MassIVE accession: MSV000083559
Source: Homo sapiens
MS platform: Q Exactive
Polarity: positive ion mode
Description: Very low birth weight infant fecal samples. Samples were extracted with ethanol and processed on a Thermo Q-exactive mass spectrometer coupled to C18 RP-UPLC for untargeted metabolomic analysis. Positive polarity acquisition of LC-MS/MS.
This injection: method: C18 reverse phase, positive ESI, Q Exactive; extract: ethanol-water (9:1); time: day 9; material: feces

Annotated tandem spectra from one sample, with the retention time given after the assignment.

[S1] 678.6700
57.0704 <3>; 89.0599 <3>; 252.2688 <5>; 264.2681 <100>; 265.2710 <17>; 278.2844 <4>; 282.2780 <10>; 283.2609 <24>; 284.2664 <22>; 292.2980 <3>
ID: Ion C44H88NO3+, likely [M+H]+ of C44H87NO3; structure open. RT = 370 s.
Fragment ions: 252.2688 C17H34N+; 264.2681 C18H34N+; 282.2780 C18H36NO+

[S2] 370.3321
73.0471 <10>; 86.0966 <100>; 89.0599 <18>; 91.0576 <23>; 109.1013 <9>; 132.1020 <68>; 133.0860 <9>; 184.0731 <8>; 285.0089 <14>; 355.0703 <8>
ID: Level 3: C22H43NO3 | [M+H]+ | Leu-C16:0 or isomer | CCCCCCCCCCCCCCCC(=O)NC(CC(C)C)C(=O)O Branching and double-bond position are not determined by this spectrum. RT = 314 s.
Fragment ions: 86.0966 C5H12N+; 109.1013 C8H13+; 132.1020 C6H14NO2+

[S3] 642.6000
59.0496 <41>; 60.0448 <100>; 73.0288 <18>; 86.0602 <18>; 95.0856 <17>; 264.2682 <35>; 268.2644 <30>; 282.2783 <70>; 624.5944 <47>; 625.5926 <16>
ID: Lipid Cer 39:0;O4 (C39H79NO5, [M+H]+); chains and positions are not fixed. RT = 371 s.
Fragment ions: 59.0496 C3H7O+; 60.0448 C2H6NO+; 73.0288 C3H5O2+; 86.0602 C4H8NO+; 95.0856 C7H11+; 264.2682 C18H34N+; 268.2644 C17H34NO+; 282.2783 C18H36NO+; 624.5944 C39H78NO4+

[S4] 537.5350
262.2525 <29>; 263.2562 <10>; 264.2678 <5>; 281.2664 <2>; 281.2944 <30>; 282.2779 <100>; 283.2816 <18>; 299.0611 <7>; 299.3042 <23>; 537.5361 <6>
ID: Ion C34H69N2O2+, likely [M+H]+ of C34H68N2O2; structure open. RT = 387 s.
Fragment ions: 262.2525 C18H32N+; 264.2678 C18H34N+; 281.2944 C18H37N2+; 282.2779 C18H36NO+; 299.3042 C18H39N2O+; 537.5361 C34H69N2O2+ precursor
Candidates for C34H68N2O2 [M+H]+, with the chance of each: 0.45 N-[2-(hexadecanoylamino)ethyl]hexadecanamide, CCCCCCCCCCCCCCCC(=O)NCCNC(=O)CCCCCCCCCCCCCCC; 0.04 2-hexyl-N-[2-(2-hexyldecanoylamino)ethyl]decanamide, CCCCCCCCC(CCCCCC)C(=O)NCCNC(=O)C(CCCCCC)CCCCCCCC; 0.51 something else

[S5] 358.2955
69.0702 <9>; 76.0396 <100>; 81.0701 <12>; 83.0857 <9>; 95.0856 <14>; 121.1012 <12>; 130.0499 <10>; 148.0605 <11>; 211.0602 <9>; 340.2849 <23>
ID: Ion formula C20H40NO4+; adduct and structure open. Class: Carboxylic acids and derivatives. RT = 245 s.
Fragment ions: 69.0702 C5H9+; 76.0396 C2H6NO2+; 81.0701 C6H9+; 83.0857 C6H11+; 95.0856 C7H11+; 121.1012 C9H13+; 130.0499 C5H8NO3+; 148.0605 C5H10NO4+; 340.2849 C20H38NO3+

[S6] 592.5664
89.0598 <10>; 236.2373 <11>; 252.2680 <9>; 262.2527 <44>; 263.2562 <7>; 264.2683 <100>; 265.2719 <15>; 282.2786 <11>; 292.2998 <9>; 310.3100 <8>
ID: Cer 38:2;O2, C38H73NO3, [M+H]+; ceramide by its class-specific fragments. RT = 339 s.
Fragment ions: 236.2373 C16H30N+; 252.2680 C17H34N+; 262.2527 C18H32N+; 264.2683 C18H34N+; 282.2786 C18H36NO+; 292.2998 C20H38N+; 310.3100 C20H40NO+

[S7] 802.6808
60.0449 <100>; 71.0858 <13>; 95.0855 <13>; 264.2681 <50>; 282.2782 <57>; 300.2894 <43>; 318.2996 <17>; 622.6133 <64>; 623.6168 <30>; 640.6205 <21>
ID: Ion C46H92NO9+, likely [M+H]+ of C46H91NO9; structure open. RT = 341 s.
Fragment ions: 60.0449 C2H6NO+; 71.0858 C5H11+; 95.0855 C7H11+; 264.2681 C18H34N+; 282.2782 C18H36NO+; 300.2894 C18H38NO2+; 318.2996 C18H40NO3+; 622.6133 C40H80NO3+; 640.6205 C40H82NO4+

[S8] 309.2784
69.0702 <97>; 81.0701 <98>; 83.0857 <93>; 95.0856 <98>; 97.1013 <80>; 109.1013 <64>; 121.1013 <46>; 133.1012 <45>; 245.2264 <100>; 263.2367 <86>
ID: Ion C20H37O2+, likely [M+H]+ of C20H36O2; structure open. RT = 305 s.
Fragment ions: 69.0702 C5H9+; 81.0701 C6H9+; 83.0857 C6H11+; 95.0856 C7H11+; 97.1013 C7H13+; 109.1013 C8H13+; 121.1013 C9H13+; 133.1012 C10H13+; 245.2264 C18H29+; 263.2367 C18H31O+

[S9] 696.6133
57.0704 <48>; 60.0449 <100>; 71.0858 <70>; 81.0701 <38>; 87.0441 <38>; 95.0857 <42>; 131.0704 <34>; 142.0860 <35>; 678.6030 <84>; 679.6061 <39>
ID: Ion formula probably C42H82NO6+. RT = 344 s.
Fragment ions: 57.0704 C4H9+; 60.0449 C2H6NO+; 71.0858 C5H11+; 81.0701 C6H9+; 87.0441 C4H7O2+; 95.0857 C7H11+; 131.0704 C6H11O3+; 142.0860 C7H12NO2+; 678.6030 C42H80NO5+

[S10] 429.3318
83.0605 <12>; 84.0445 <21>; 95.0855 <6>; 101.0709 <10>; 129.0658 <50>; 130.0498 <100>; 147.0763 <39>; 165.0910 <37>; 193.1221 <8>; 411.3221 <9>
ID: Ion C23H45N2O5+, likely [M+H]+ of C23H44N2O5; structure open. Class: Carboxylic acids and derivatives. RT = 228 s.
Fragment ions: 83.0605 C4H7N2+; 84.0445 C4H6NO+; 95.0855 C7H11+; 101.0709 C4H9N2O+; 129.0658 C5H9N2O2+; 130.0498 C5H8NO3+; 147.0763 C5H11N2O3+; 165.0910 C10H13O2+; 193.1221 C12H17O2+; 411.3221 C23H43N2O4+

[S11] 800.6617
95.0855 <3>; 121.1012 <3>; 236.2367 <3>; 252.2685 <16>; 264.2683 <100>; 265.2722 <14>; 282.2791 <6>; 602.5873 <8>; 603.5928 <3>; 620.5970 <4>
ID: Lipid HexCer 40:1;O3 (C46H89NO9, [M+H]+); chains and positions are not fixed. RT = 363 s.
Fragment ions: 252.2685 C17H34N+; 264.2683 C18H34N+; 282.2791 C18H36NO+; 602.5873 C40H76NO2+; 620.5970 C40H78NO3+

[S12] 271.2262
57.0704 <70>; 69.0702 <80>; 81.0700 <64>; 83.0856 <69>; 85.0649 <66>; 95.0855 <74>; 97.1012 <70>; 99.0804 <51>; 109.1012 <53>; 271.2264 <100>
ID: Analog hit: FA 16:1 | [M+H]+ | delta +15.9949 | +O. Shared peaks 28, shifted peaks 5. So [M+H]+ of C16H30O3. Reads as an extra oxygen (hydroxylated or oxidized form). The formula is firmer than the structure. RT = 251 s.
Fragment ions: 57.0704 C4H9+; 69.0702 C5H9+; 81.0700 C6H9+; 83.0856 C6H11+; 85.0649 C5H9O+; 95.0855 C7H11+; 97.1012 C7H13+; 99.0804 C6H11O+; 109.1012 C8H13+; 271.2264 C16H31O3+ precursor

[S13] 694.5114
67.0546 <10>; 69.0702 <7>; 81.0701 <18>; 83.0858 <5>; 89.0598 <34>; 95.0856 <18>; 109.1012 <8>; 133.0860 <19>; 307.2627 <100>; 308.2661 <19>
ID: Ion C36H72NO11+, likely [M+NH4]+ of C36H68O11; structure open. RT = 302 s.
Fragment ions: 67.0546 C5H7+; 69.0702 C5H9+; 81.0701 C6H9+; 83.0858 C6H11+; 89.0598 C4H9O2+; 95.0856 C7H11+; 109.1012 C8H13+; 133.0860 C6H13O3+; 307.2627 C20H35O2+
Candidates for C36H68O11 [M+NH4]+, with the chance of each: 0.22 CCCCCC=CCC=CCCCCCCCC(=O)OCCOCCOCCOCCOCCOCCOCCOCCOCCO (in silico); 0.78 something else

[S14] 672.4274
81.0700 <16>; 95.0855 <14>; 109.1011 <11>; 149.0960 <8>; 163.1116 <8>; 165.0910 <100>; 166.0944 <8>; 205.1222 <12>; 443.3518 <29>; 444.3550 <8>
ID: Ion C35H62NO11+, likely [M+NH4]+ of C35H58O11; structure open. RT = 230 s.
Fragment ions: 81.0700 C6H9+; 95.0855 C7H11+; 109.1011 C8H13+; 149.0960 C10H13O+; 163.1116 C11H15O+; 165.0910 C10H13O2+; 205.1222 C13H17O2+; 443.3518 C29H47O3+

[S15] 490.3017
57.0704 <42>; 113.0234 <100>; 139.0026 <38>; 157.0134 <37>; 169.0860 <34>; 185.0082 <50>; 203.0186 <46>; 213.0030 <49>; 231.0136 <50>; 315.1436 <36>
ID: Ion C24H44NO9+, likely [M+NH4]+ of C24H40O9; structure open. RT = 301 s.
Fragment ions: 57.0704 C4H9+; 113.0234 C5H5O3+; 157.0134 C6H5O5+; 169.0860 C9H13O3+; 185.0082 C7H5O6+; 203.0186 C7H7O7+; 213.0030 C8H5O7+; 231.0136 C8H7O8+; 315.1436 C15H23O7+

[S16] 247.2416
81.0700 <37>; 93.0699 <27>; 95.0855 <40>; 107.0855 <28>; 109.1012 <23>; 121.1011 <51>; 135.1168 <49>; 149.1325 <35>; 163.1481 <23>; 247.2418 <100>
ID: Ion formula C18H31+; adduct and structure open. RT = 273 s.
Fragment ions: 81.0700 C6H9+; 93.0699 C7H9+; 95.0855 C7H11+; 107.0855 C8H11+; 109.1012 C8H13+; 121.1011 C9H13+; 135.1168 C10H15+; 149.1325 C11H17+; 163.1481 C12H19+; 247.2418 C18H31+ precursor

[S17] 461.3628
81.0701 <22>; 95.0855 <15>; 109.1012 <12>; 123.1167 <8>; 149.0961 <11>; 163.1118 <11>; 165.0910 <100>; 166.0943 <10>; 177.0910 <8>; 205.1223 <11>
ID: Ion formula C29H49O4+; adduct and structure open. RT = 230 s.
Fragment ions: 81.0701 C6H9+; 95.0855 C7H11+; 109.1012 C8H13+; 123.1167 C9H15+; 149.0961 C10H13O+; 163.1118 C11H15O+; 165.0910 C10H13O2+; 177.0910 C11H13O2+; 205.1223 C13H17O2+

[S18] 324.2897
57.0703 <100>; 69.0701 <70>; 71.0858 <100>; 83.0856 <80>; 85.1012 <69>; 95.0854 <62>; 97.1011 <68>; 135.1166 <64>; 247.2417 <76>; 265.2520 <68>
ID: Level 3: related to FA 18:1 amide, with +C2H2O (+42.0106 Da). 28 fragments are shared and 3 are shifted. Likely C20H37NO2, observed as [M+H]+. Probably an acetyl group added; the site is not known. The formula is firmer than the structure. RT = 273 s.
Fragment ions: 57.0703 C4H9+; 69.0701 C5H9+; 71.0858 C5H11+; 83.0856 C6H11+; 85.1012 C6H13+; 95.0854 C7H11+; 97.1011 C7H13+; 135.1166 C10H15+; 247.2417 C18H31+; 265.2520 C18H33O+

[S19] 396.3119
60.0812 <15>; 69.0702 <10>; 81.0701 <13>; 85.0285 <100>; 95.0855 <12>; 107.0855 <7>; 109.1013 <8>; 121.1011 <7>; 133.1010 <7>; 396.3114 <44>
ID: Ion formula C23H42NO4+; adduct and structure open. RT = 230 s.
Fragment ions: 60.0812 C3H10N+; 69.0702 C5H9+; 81.0701 C6H9+; 85.0285 C4H5O2+; 95.0855 C7H11+; 107.0855 C8H11+; 109.1013 C8H13+; 121.1011 C9H13+; 133.1010 C10H13+; 396.3114 C23H42NO4+ precursor

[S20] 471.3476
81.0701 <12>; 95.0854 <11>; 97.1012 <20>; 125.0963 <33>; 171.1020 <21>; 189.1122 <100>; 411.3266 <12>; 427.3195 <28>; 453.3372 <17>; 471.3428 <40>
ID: Ion formula probably C30H47O4+. RT = 306 s.
Fragment ions: 81.0701 C6H9+; 95.0854 C7H11+; 97.1012 C7H13+; 125.0963 C8H13O+; 171.1020 C9H15O3+; 189.1122 C9H17O4+; 411.3266 C28H43O2+; 427.3195 C28H43O3+; 453.3372 C30H45O3+; 471.3428 C30H47O4+ precursor

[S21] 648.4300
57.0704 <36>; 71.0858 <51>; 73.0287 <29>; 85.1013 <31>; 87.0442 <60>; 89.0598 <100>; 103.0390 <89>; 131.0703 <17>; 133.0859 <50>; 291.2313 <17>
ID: Ion C33H62NO11+, likely [M+NH4]+ of C33H58O11; structure open. Class: Phenol ethers. RT = 269 s.
Fragment ions: 57.0704 C4H9+; 71.0858 C5H11+; 73.0287 C3H5O2+; 85.1013 C6H13+; 87.0442 C4H7O2+; 89.0598 C4H9O2+; 103.0390 C4H7O3+; 131.0703 C6H11O3+; 133.0859 C6H13O3+; 291.2313 C19H31O2+
Candidates for C33H58O11 [M+NH4]+, with the chance of each: 0.11 CCCCCCCCCc1ccc(OCCOCCOCCOCCOCCOCCOCCOCCOCC(=O)O)cc1 (in silico); 0.05 CCC(C)CCC(CC)c1ccc(OCCOCCOCCOCCOCCOCCOCCOCCOCC(=O)O)cc1; 0.84 something else

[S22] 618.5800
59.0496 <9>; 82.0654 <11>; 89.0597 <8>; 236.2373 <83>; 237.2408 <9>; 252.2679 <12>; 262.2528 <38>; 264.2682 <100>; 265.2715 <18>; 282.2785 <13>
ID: ceramide; Cer 40:3;O2; C40H75NO3; [M+H]+. RT = 340 s.
Fragment ions: 59.0496 C3H7O+; 82.0654 C5H8N+; 236.2373 C16H30N+; 252.2679 C17H34N+; 262.2528 C18H32N+; 264.2682 C18H34N+; 282.2785 C18H36NO+

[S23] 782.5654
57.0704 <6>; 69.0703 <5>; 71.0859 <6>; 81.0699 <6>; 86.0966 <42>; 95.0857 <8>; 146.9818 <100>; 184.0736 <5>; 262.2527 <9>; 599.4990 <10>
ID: Lipid PC 34:1 (C42H82NO8P, [M+Na]+); chains and positions are not fixed. RT = 320 s.
Fragment ions: 57.0704 C4H9+; 69.0703 C5H9+; 71.0859 C5H11+; 81.0699 C6H9+; 86.0966 C5H12N+; 95.0857 C7H11+; 146.9818 C2H5NaO4P+; 262.2527 C18H32N+

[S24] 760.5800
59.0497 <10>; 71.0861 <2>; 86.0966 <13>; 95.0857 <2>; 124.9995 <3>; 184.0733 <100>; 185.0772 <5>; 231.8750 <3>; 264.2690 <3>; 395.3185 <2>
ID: Ion formula C42H83NO8P+; adduct and structure open. Class: Glycerophospholipids. RT = 371 s.
Fragment ions: 59.0497 C3H7O+; 86.0966 C5H12N+; 184.0733 C5H15NO4P+

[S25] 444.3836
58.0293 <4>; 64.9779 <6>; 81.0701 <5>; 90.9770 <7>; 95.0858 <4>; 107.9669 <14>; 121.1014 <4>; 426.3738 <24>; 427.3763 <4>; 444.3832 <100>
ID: Ion formula C29H50NO2+; adduct and structure open. RT = 405 s.
Fragment ions: 58.0293 C2H4NO+; 81.0701 C6H9+; 95.0858 C7H11+; 121.1014 C9H13+; 426.3738 C29H48NO+; 444.3832 C29H50NO2+ precursor

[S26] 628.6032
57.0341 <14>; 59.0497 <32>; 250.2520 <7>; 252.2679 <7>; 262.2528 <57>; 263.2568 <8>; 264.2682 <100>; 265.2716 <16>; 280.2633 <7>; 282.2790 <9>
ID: Fragments are those of a ceramide. Mass fits Cer 42:3;O2, C42H79NO3, as [M+H-H2O]+. Only the total of carbons and double bonds is known. RT = 427 s.
Fragment ions: 57.0341 C3H5O+; 59.0497 C3H7O+; 250.2520 C17H32N+; 252.2679 C17H34N+; 262.2528 C18H32N+; 264.2682 C18H34N+; 280.2633 C18H34NO+; 282.2790 C18H36NO+

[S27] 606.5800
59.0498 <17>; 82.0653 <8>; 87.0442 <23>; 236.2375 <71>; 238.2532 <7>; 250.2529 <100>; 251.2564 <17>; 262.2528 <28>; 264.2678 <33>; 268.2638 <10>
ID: ceramide; Cer 39:2;O2; C39H75NO3; [M+H]+. RT = 375 s.
Fragment ions: 59.0498 C3H7O+; 82.0653 C5H8N+; 87.0442 C4H7O2+; 236.2375 C16H30N+; 238.2532 C16H32N+; 250.2529 C17H32N+; 262.2528 C18H32N+; 264.2678 C18H34N+; 268.2638 C17H34NO+

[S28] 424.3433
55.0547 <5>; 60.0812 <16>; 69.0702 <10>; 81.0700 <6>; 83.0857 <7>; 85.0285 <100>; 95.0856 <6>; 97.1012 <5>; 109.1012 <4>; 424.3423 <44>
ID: Ion formula C25H46NO4+; adduct and structure open. RT = 250 s.
Fragment ions: 55.0547 C4H7+; 60.0812 C3H10N+; 69.0702 C5H9+; 81.0700 C6H9+; 83.0857 C6H11+; 85.0285 C4H5O2+; 95.0856 C7H11+; 97.1012 C7H13+; 109.1012 C8H13+; 424.3423 C25H46NO4+ precursor

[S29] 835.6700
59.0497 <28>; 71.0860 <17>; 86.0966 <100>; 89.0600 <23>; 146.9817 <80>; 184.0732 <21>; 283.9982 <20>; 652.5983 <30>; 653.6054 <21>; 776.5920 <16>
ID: Ion C47H93N2NaO6P+, likely [M+Na]+ of C47H93N2O6P; structure open. Class: Sphingolipids. RT = 321 s.
Fragment ions: 59.0497 C3H7O+; 71.0860 C5H11+; 86.0966 C5H12N+; 146.9817 C2H5NaO4P+; 776.5920 C44H84NNaO6P+
